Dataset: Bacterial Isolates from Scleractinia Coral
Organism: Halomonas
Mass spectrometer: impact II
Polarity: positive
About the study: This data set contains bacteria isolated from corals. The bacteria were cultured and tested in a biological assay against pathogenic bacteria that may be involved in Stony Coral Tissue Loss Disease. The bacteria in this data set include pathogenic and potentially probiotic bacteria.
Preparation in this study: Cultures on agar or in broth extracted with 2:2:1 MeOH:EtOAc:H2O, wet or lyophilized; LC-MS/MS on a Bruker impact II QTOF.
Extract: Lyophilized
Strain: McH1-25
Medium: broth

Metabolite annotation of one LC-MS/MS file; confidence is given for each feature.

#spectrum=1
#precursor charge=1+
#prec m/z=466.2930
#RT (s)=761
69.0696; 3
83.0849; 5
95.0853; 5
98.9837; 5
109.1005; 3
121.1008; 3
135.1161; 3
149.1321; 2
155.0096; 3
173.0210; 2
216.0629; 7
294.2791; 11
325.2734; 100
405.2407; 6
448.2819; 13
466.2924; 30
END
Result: lysophosphatidylethanolamine; LPE 17:1; C22H44NO7P; [M+H]+.
Fragment ions: 466.2924 = precursor; 448.2819 = C22H43NO6P+; 405.2407 = C20H38O6P+; 325.2734 = C20H37O3+; 294.2791 = C19H36NO+; 216.0629 = C5H15NO6P+; 98.9837 = H4O4P+; 95.0853 = C7H11+; 83.0849 = C6H11+

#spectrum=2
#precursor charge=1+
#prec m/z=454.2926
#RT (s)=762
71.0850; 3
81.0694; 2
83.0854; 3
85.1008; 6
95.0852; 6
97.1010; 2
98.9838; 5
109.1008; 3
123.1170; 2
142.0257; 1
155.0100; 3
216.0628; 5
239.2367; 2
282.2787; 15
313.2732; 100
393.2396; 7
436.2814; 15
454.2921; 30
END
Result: LPE 16:0, C21H44NO7P, [M+H]+; lysophosphatidylethanolamine by its class-specific fragments. The spectrum gives chain length, not branching or attachment site.
Fragment ions: 454.2921 = precursor; 436.2814 = C21H43NO6P+; 393.2396 = C19H38O6P+; 313.2732 = C19H37O3+; 282.2787 = C18H36NO+; 216.0628 = C5H15NO6P+; 98.9838 = H4O4P+; 95.0852 = C7H11+; 85.1008 = C6H13+

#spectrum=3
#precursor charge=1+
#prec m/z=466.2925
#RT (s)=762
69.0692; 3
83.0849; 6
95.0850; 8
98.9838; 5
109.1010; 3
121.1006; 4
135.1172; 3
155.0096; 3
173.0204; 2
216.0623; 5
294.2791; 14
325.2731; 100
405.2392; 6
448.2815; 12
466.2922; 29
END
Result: LPE 17:1, C22H44NO7P, [M+H]+; lysophosphatidylethanolamine by its class-specific fragments. The chain is known only by its carbons and double bonds.
Fragment ions: 466.2922 = precursor; 448.2815 = C22H43NO6P+; 405.2392 = C20H38O6P+; 325.2731 = C20H37O3+; 294.2791 = C19H36NO+; 216.0623 = C5H15NO6P+; 121.1006 = C9H13+; 98.9838 = H4O4P+; 95.0850 = C7H11+; 83.0849 = C6H11+

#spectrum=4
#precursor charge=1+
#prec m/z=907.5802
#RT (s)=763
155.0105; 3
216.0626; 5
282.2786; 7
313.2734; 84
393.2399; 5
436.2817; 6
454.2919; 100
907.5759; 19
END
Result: Composition C42H89N2O14P2+; not identified further. Likely class: Glycerophospholipids.
Fragment ions: 907.5759 = precursor; 454.2919 = C21H45NO7P+; 436.2817 = C21H43NO6P+; 393.2399 = C19H38O6P+; 313.2734 = C19H37O3+; 282.2786 = C18H36NO+; 216.0626 = C5H15NO6P+

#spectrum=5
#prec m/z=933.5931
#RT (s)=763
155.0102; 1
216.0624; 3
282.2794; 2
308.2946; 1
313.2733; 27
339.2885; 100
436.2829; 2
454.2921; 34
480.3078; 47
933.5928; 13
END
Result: No annotation.

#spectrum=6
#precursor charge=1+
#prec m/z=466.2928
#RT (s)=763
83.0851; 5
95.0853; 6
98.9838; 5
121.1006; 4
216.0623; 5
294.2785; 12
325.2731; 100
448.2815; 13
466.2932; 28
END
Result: LPE 17:1, C22H44NO7P, [M+H]+; lysophosphatidylethanolamine by its class-specific fragments.
Fragment ions: 466.2932 = precursor; 448.2815 = C22H43NO6P+; 325.2731 = C20H37O3+; 294.2785 = C19H36NO+; 216.0623 = C5H15NO6P+; 98.9838 = H4O4P+; 95.0853 = C7H11+; 83.0851 = C6H11+

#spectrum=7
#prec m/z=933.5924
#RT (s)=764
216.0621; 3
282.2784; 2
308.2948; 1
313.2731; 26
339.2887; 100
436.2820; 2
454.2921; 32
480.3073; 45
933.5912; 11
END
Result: Unknown.

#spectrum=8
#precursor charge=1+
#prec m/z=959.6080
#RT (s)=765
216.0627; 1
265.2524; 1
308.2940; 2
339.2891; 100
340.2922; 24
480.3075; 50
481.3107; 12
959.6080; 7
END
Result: Composition C46H93N2O14P2+; not identified further.
Fragment ions: 959.6080 = precursor; 480.3075 = C23H47NO7P+; 339.2891 = C21H39O3+

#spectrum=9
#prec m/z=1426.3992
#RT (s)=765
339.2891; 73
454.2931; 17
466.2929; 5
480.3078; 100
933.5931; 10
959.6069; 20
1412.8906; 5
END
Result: No confident match or formula.

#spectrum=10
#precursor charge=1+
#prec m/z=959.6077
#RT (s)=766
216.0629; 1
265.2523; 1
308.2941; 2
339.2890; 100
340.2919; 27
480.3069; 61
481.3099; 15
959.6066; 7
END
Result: Composition C46H93N2O14P2+; not identified further.
Fragment ions: 959.6066 = precursor; 480.3069 = C23H47NO7P+; 339.2890 = C21H39O3+

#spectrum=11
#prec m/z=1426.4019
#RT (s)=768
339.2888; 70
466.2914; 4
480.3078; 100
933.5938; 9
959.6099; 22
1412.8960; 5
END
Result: Unknown.

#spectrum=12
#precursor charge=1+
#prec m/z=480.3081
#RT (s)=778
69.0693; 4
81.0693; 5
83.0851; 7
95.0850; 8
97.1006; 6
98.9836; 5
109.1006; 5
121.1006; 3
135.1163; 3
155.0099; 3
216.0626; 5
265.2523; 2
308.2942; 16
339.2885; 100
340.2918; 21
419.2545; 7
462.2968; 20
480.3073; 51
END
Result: Lipid: LPE 18:1 (C23H46NO7P, [M+H]+).
Fragment ions: 480.3073 = precursor; 462.2968 = C23H45NO6P+; 419.2545 = C21H40O6P+; 339.2885 = C21H39O3+; 308.2942 = C20H38NO+; 216.0626 = C5H15NO6P+; 109.1006 = C8H13+; 98.9836 = H4O4P+; 97.1006 = C7H13+; 95.0850 = C7H11+; 83.0851 = C6H11+; 81.0693 = C6H9+

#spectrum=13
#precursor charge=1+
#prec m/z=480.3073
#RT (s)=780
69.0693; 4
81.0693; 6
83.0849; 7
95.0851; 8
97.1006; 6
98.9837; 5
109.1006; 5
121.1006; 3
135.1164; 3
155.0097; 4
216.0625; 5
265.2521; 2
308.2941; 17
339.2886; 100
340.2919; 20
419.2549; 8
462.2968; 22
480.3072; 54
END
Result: [M+H]+ of LPE 18:1, C23H46NO7P (rule-based lipid annotation).
Fragment ions: 480.3072 = precursor; 462.2968 = C23H45NO6P+; 419.2549 = C21H40O6P+; 339.2886 = C21H39O3+; 308.2941 = C20H38NO+; 216.0625 = C5H15NO6P+; 109.1006 = C8H13+; 98.9837 = H4O4P+; 97.1006 = C7H13+; 95.0851 = C7H11+; 83.0849 = C6H11+; 81.0693 = C6H9+

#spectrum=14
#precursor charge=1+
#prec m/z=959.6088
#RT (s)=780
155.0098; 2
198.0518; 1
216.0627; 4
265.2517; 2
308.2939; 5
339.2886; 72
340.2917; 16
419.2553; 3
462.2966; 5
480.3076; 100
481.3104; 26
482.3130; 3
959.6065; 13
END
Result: Composition C46H93N2O14P2+; not identified further.
Fragment ions: 959.6065 = precursor; 480.3076 = C23H47NO7P+; 462.2966 = C23H45NO6P+; 339.2886 = C21H39O3+; 308.2939 = C20H38NO+; 216.0627 = C5H15NO6P+

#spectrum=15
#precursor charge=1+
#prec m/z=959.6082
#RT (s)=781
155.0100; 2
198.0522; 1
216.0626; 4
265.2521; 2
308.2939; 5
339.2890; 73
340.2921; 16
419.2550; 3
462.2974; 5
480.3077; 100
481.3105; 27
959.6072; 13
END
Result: Composition C46H93N2O14P2+; not identified further.
Fragment ions: 959.6072 = precursor; 480.3077 = C23H47NO7P+; 339.2890 = C21H39O3+; 308.2939 = C20H38NO+; 216.0626 = C5H15NO6P+

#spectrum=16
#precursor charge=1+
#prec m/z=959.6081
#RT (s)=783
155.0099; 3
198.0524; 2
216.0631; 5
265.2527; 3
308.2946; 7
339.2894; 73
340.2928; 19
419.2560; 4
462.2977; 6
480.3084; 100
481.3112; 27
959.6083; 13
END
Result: Composition C46H93N2O14P2+; not identified further.
Fragment ions: 959.6083 = precursor; 339.2894 = C21H39O3+; 308.2946 = C20H38NO+; 216.0631 = C5H15NO6P+

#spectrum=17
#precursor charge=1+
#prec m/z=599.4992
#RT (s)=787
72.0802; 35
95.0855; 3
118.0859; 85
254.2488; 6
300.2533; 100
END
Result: Composition C34H67N2O6+; not identified further. Likely class: Carboxylic acids and derivatives.
Fragment ions: 300.2533 = C17H34NO3+; 118.0859 = C5H12NO2+; 72.0802 = C4H10N+

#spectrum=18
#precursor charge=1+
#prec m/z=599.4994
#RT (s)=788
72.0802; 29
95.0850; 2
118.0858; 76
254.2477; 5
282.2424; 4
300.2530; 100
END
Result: Composition C34H67N2O6+; not identified further.
Fragment ions: 300.2530 = C17H34NO3+; 282.2424 = C17H32NO2+; 254.2477 = C16H32NO+; 118.0858 = C5H12NO2+; 72.0802 = C4H10N+

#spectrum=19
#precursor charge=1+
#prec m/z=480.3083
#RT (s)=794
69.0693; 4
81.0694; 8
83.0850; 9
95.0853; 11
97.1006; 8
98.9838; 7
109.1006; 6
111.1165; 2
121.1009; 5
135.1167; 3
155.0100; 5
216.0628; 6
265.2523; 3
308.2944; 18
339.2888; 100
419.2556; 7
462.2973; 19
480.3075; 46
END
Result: Level 3: LPE 18:1 | C23H46NO7P | [M+H]+.
Fragment ions: 480.3075 = precursor; 462.2973 = C23H45NO6P+; 419.2556 = C21H40O6P+; 339.2888 = C21H39O3+; 308.2944 = C20H38NO+; 216.0628 = C5H15NO6P+; 155.0100 = C3H8O5P+; 121.1009 = C9H13+; 109.1006 = C8H13+; 98.9838 = H4O4P+; 97.1006 = C7H13+; 95.0853 = C7H11+; 83.0850 = C6H11+; 81.0694 = C6H9+

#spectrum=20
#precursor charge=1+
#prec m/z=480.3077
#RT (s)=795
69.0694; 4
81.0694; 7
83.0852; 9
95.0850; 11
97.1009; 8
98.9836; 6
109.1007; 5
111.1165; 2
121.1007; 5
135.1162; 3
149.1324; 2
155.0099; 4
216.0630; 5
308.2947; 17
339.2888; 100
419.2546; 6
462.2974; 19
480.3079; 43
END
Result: LPE 18:1, C23H46NO7P, [M+H]+; lysophosphatidylethanolamine by its class-specific fragments.
Fragment ions: 480.3079 = precursor; 462.2974 = C23H45NO6P+; 419.2546 = C21H40O6P+; 339.2888 = C21H39O3+; 308.2947 = C20H38NO+; 216.0630 = C5H15NO6P+; 121.1007 = C9H13+; 109.1007 = C8H13+; 98.9836 = H4O4P+; 97.1009 = C7H13+; 95.0850 = C7H11+; 83.0852 = C6H11+; 81.0694 = C6H9+; 69.0694 = C5H9+

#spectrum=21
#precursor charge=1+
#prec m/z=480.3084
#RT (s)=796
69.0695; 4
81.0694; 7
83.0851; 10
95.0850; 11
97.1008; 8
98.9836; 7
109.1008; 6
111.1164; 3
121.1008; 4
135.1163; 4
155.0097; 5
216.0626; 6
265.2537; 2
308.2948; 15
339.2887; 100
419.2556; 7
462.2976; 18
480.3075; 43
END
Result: [M+H]+ of LPE 18:1, C23H46NO7P (rule-based lipid annotation).
Fragment ions: 480.3075 = precursor; 462.2976 = C23H45NO6P+; 419.2556 = C21H40O6P+; 339.2887 = C21H39O3+; 308.2948 = C20H38NO+; 216.0626 = C5H15NO6P+; 155.0097 = C3H8O5P+; 135.1163 = C10H15+; 121.1008 = C9H13+; 109.1008 = C8H13+; 98.9836 = H4O4P+; 97.1008 = C7H13+; 95.0850 = C7H11+; 83.0851 = C6H11+; 81.0694 = C6H9+; 69.0695 = C5H9+

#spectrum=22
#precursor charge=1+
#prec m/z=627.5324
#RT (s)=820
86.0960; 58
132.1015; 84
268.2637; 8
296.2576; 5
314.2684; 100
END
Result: Composition C36H71N2O6+; not identified further.
Fragment ions: 314.2684 = C18H36NO3+; 296.2576 = C18H34NO2+; 268.2637 = C17H34NO+; 132.1015 = C6H14NO2+; 86.0960 = C5H12N+

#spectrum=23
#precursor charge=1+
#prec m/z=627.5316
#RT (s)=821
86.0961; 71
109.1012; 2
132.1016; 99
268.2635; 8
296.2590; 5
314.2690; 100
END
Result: Composition C36H71N2O6+; not identified further.
Fragment ions: 314.2690 = C18H36NO3+; 268.2635 = C17H34NO+; 132.1016 = C6H14NO2+; 86.0961 = C5H12N+

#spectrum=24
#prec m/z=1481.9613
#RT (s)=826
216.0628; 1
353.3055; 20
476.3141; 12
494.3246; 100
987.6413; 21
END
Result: Unknown.

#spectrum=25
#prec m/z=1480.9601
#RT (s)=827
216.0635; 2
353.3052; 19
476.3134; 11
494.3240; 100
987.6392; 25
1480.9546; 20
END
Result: Unassigned.

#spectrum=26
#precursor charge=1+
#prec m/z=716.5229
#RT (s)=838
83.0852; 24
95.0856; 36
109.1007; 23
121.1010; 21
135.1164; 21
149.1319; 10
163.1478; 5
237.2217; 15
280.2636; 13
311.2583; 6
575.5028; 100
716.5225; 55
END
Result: phosphatidylethanolamine; PE 34:2; C39H74NO8P; [M+H]+.
Fragment ions: 716.5225 = precursor; 575.5028 = C37H67O4+; 311.2583 = C19H35O3+; 280.2636 = C18H34NO+; 237.2217 = C16H29O+; 163.1478 = C12H19+; 149.1319 = C11H17+; 135.1164 = C10H15+; 121.1010 = C9H13+; 109.1007 = C8H13+; 95.0856 = C7H11+; 83.0852 = C6H11+

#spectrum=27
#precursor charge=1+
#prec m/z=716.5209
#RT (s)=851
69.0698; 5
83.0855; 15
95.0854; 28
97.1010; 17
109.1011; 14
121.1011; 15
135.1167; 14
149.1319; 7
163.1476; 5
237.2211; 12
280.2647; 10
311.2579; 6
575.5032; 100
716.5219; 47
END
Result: PE 34:2, C39H74NO8P, [M+H]+; phosphatidylethanolamine by its class-specific fragments. Only the total of carbons and double bonds is known.
Fragment ions: 716.5219 = precursor; 575.5032 = C37H67O4+; 311.2579 = C19H35O3+; 237.2211 = C16H29O+; 163.1476 = C12H19+; 149.1319 = C11H17+; 135.1167 = C10H15+; 121.1011 = C9H13+; 109.1011 = C8H13+; 97.1010 = C7H13+; 95.0854 = C7H11+; 83.0855 = C6H11+; 69.0698 = C5H9+

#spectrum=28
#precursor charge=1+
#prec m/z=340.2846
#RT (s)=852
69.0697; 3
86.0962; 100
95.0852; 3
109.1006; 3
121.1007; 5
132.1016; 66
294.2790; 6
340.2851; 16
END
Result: Composition C20H38NO3+; not identified further. May be an in-source fragment.
Fragment ions: 340.2851 = precursor; 294.2790 = C19H36NO+; 132.1016 = C6H14NO2+; 121.1007 = C9H13+; 86.0962 = C5H12N+

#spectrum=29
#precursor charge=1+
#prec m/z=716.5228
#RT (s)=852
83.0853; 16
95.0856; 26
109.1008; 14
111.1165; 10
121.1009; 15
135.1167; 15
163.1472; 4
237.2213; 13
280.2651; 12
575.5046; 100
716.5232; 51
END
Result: PE 34:2, C39H74NO8P, [M+H]+; phosphatidylethanolamine by its class-specific fragments. Only the total of carbons and double bonds is known.
Fragment ions: 716.5232 = precursor; 237.2213 = C16H29O+; 135.1167 = C10H15+; 121.1009 = C9H13+; 111.1165 = C8H15+; 109.1008 = C8H13+; 95.0856 = C7H11+; 83.0853 = C6H11+
